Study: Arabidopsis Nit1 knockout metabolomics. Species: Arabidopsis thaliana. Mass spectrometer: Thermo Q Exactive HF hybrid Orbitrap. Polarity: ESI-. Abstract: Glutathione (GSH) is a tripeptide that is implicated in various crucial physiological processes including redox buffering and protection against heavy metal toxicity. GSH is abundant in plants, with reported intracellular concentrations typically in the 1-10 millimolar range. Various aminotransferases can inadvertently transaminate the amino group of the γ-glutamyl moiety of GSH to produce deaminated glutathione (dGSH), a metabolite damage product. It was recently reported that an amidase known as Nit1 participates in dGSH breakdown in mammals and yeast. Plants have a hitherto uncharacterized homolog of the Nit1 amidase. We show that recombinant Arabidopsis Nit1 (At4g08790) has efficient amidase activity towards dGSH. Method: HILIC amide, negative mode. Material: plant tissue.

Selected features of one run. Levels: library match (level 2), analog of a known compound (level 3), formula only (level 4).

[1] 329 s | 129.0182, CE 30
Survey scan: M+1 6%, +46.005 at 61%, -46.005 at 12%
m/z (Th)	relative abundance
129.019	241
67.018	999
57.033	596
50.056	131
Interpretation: Ion formula C5H5O4-; adduct and structure open.
Assigned peaks: 57.033 C3H5O-; 67.018 C4H3O-; 129.019 C5H5O4- precursor

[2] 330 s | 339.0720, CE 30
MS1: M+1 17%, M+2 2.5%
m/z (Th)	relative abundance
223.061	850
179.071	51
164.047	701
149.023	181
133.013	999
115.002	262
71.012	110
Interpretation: Tentative: Sinapoyl malate (C15H16O9, [M-H]-), COc1cc(C=CC(=O)OC(CC(=O)O)C(=O)O)cc(OC)c1O, or a close isomer.
Assigned peaks: 71.012 C3H3O2-; 115.002 C4H3O4-; 133.013 C4H5O5-; 149.023 C8H5O3-; 179.071 C10H11O3-; 223.061 C11H11O5-

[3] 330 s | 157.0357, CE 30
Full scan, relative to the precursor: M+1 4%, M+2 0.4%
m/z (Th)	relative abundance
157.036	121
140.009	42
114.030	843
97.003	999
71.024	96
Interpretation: Putatively Allantoin (C4H6N4O3, [M-H]-): N=C(O)NC1N=C(O)N=C1O Ambiguous: allantonin (NC(=O)Nc1[nH]c(=O)[nH]c1O) fits too.
Assigned peaks: 71.024 C2H3N2O-; 97.003 C3HN2O2-; 114.030 C3H4N3O2-; 140.009 C4H2N3O3-; 157.036 C4H5N4O3- precursor
